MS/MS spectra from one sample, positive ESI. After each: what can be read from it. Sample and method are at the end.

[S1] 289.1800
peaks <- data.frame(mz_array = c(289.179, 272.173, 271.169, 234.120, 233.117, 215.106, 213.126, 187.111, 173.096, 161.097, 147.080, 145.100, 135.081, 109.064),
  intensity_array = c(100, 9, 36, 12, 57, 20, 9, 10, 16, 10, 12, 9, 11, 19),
  ann = c("C18H25O3+ (precursor)", NA, "C18H23O2+ (H2O lost)", NA, "C14H17O3+ (C4H8 lost)", "C14H15O2+ (C4H10O lost)", "C15H17O+ (C3H8O2 lost)", "C13H15O+", "C12H13O+", "C11H13O+", "C10H11O+", "C11H13+", "C9H11O+", "C7H9O+"))
The ion is C18H25O3+. Confidence 1.00. RT 180 s.

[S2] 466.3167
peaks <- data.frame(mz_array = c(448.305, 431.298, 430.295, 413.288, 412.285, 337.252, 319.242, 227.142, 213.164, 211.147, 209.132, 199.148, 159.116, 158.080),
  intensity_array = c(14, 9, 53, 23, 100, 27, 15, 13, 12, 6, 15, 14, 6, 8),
  ann = c("C26H42NO5+ (H2O lost)", NA, "C26H40NO4+ (2 H2O lost)", NA, "C26H38NO3+ (3 H2O lost)", "C24H33O+", "C24H31+", "C16H19O+", "C16H21+", "C16H19+", "C16H17+", "C15H19+", "C12H15+", NA))
[M+H]+ of glycocholic acid (C26H43NO6); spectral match. CC(CCC(O)=NCC(=O)O)C1CCC2C3C(O)CC4CC(O)CCC4(C)C3CC(O)C12C. (Lipids and lipid-like molecules / Steroids and steroid derivatives). RT 181 s.

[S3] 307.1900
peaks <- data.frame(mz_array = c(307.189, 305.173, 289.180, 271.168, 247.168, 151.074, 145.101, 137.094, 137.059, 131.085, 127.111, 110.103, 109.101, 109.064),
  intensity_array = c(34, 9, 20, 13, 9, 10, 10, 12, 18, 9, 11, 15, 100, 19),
  ann = c("C18H27O4+ (precursor)", NA, "C18H25O3+ (H2O lost)", "C18H23O2+ (2 H2O lost)", "C16H23O2+ (C2H4O2 lost)", "C9H11O2+", "C11H13+", NA, "C8H9O2+", "C10H11+", "C8H15O+", NA, "C8H13+", "C7H9O+"))
The ion is C18H27O4+. Confidence 0.99. RT 182 s.

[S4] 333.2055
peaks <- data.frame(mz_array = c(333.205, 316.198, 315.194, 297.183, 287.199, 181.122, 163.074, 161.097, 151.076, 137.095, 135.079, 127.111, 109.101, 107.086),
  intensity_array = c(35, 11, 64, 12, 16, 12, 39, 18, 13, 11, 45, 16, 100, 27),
  ann = c("C20H29O4+ (precursor)", NA, "C20H27O3+ (H2O lost)", "C20H25O2+ (2 H2O lost)", "C19H27O2+ (CH2O2 lost)", "C11H17O2+", NA, "C11H13O+", "C9H11O2+", NA, "C9H11O+", "C8H15O+", "C8H13+", "C8H11+"))
The ion is C20H29O4+. Confidence 1.00. RT 191 s.

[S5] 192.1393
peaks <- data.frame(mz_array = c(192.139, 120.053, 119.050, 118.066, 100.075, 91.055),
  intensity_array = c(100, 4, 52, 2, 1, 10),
  ann = c("C12H18NO+ (precursor)", NA, "C8H7O+ (C4H11N lost)", NA, NA, "C7H7+"))
The ion is C12H18NO+. Class: Benzene and substituted derivatives. Confidence 1.00. RT 193 s.

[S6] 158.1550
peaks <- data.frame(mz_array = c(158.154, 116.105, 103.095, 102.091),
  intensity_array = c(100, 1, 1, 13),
  ann = c("C9H20NO+ (precursor)", NA, NA, "C5H12NO+ (C4H8 lost)"))
C9H20NO+; most likely C9H19NO as [M+H]+. No structure assigned. Confidence 0.99. RT 198 s.
Candidates for C9H19NO [M+H]+, with the chance of each: 6% N-(2-methylpropyl)pentanamide, CCCCC(=O)NCC(C)C; 3% N,N-dibutylformamide, CCCCN(C=O)CCCC; 3% 3-methyl-N-(2-methylpropyl)butanamide, CC(C)CNC(=O)CC(C)C; 88% something else

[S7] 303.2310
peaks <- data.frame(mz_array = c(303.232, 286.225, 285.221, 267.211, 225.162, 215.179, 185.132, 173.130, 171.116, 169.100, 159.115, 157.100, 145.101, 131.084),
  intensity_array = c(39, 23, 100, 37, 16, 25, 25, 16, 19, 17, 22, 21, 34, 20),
  ann = c("C20H31O2+ (precursor)", NA, "C20H29O+ (H2O lost)", "C20H27+ (2 H2O lost)", NA, "C16H23+ (C4H8O2 lost)", "C14H17+", NA, "C13H15+", NA, NA, "C12H13+", "C11H13+", NA))
The ion is C20H31O2+. Confidence 1.00. RT 206 s.

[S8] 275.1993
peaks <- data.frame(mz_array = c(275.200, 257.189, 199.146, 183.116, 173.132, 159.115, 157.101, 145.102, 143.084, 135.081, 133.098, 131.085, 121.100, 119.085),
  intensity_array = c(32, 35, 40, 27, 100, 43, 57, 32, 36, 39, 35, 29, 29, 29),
  ann = c("C18H27O2+ (precursor)", "C18H25O+ (H2O lost)", NA, NA, "C13H17+", NA, "C12H13+", "C11H13+", NA, "C9H11O+", NA, "C10H11+", "C9H13+", "C9H11+"))
The ion is C18H27O2+. Class: Prenol lipids. Confidence 1.00. RT 218 s.

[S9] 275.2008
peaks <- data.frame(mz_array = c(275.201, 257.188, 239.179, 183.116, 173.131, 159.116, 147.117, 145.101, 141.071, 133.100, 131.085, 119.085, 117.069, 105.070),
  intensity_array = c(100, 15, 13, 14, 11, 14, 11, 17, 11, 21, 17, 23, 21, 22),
  ann = c("C18H27O2+ (precursor)", NA, "C18H23+ (2 H2O lost)", NA, NA, "C12H15+", "C11H15+", "C11H13+", "C11H9+", "C10H13+", "C10H11+", "C9H11+", NA, "C8H9+"))
The ion is C18H27O2+. Confidence 1.00. RT 281 s.

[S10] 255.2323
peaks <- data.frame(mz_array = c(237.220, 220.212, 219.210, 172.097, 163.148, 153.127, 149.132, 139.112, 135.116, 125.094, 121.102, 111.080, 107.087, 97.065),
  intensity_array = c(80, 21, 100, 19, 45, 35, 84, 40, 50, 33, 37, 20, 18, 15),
  ann = c("C16H29O+ (H2O lost)", NA, "C16H27+ (2 H2O lost)", NA, NA, "C10H17O+", NA, "C9H15O+", "C10H15+", NA, "C9H13+", "C7H11O+", NA, "C6H9O+"))
The ion is C16H31O2+. Confidence 1.00. RT 468 s.

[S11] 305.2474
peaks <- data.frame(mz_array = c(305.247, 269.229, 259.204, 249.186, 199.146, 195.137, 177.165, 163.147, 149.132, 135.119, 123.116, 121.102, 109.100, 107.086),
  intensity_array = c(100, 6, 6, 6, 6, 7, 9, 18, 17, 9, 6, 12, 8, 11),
  ann = c("C20H33O2+ (precursor)", NA, NA, "C16H25O2+ (C4H8 lost)", NA, "C12H19O2+", NA, "C12H19+", "C11H17+", NA, "C9H15+", "C9H13+", "C8H13+", "C8H11+"))
The ion is C20H33O2+. Confidence 1.00. RT 471 s.

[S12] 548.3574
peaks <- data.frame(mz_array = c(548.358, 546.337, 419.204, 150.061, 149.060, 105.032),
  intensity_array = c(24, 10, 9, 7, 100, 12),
  ann = c("C31H50NO7+ (precursor)", NA, "C23H31O7+", NA, "C9H9O2+", NA))
C31H50NO7+; most likely C31H46O7 as [M+NH4]+. No structure assigned. Class: Benzene and substituted derivatives. Confidence 0.99. RT 493 s.
Candidates for C31H46O7 [M+NH4]+, with the chance of each: 16% CC(C)(C)CC(C)(C)c1ccc(OCCOCCOCCOCCOCCOC(=O)c2ccccc2)cc1 (in silico); 14% CCCCCCCCc1ccc(OCCOCCOCCOCCOCCOC(=O)c2ccccc2)cc1; 70% something else

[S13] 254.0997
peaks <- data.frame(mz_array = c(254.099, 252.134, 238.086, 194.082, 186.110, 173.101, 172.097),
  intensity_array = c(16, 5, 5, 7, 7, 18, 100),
  ann = c("C10H17NNaO5+ (precursor)", NA, NA, "C10H12NO3+ (H5NaO2 lost)", NA, NA, "C8H14NO3+ (C2H3NaO2 lost)"))
C10H17NNaO5+; most likely C10H17NO5 as [M+Na]+. No structure assigned. Class: Carboxylic acids and derivatives. Confidence 0.91. RT 560 s.
Candidates for C10H17NO5 [M+Na]+, with the chance of each: 42% 2-[acetyl(2-acetyloxyethyl)amino]ethyl acetate, CC(=O)OCCN(CCOC(C)=O)C(C)=O; 4% (2-acetamido-3-acetyloxybutyl) acetate, CC(=O)NC(COC(C)=O)C(C)OC(C)=O; 3% CC(=O)OCC(COC(C)=O)N(C)C(C)=O (in silico); 51% something else

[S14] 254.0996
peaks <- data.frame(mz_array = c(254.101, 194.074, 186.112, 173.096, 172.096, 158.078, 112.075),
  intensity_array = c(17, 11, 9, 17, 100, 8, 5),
  ann = c("C10H17NNaO5+ (precursor)", NA, "C9H16NO3+ (CHNaO2 lost)", NA, "C8H14NO3+ (C2H3NaO2 lost)", "C5H13NNaO3+ (C5H4O2 lost)", "C6H10NO+"))
C10H17NNaO5+; most likely C10H17NO5 as [M+Na]+. No structure assigned. Class: Carboxylic acids and derivatives. Confidence 0.91. RT 592 s.
Candidates for C10H17NO5 [M+Na]+, with the chance of each: 42% 2-[acetyl(2-acetyloxyethyl)amino]ethyl acetate, CC(=O)OCCN(CCOC(C)=O)C(C)=O; 4% (2-acetamido-3-acetyloxybutyl) acetate, CC(=O)NC(COC(C)=O)C(C)OC(C)=O; 3% CC(=O)OCC(COC(C)=O)N(C)C(C)=O (in silico); 51% something else

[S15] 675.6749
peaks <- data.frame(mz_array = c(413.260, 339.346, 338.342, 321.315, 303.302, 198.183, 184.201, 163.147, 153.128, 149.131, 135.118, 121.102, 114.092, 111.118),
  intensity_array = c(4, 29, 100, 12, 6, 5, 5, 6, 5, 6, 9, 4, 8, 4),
  ann = c(NA, NA, "C22H44NO+", "C22H41O+", "C17H39N2O2+", NA, NA, "C12H19+", "C10H17O+", NA, NA, "C9H13+", "C6H12NO+", "C8H15+"))
The ion is C44H87N2O2+. Class: Fatty Acyls. Confidence 0.99. RT 607 s.

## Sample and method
Sample origin: Cyanobacteria
Instrument: maXis
Study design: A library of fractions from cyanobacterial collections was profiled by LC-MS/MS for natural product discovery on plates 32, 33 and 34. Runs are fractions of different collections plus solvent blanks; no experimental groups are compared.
Study: Cyanobacteria Plate 32 33 34
Tags: cyanobacterial extracts
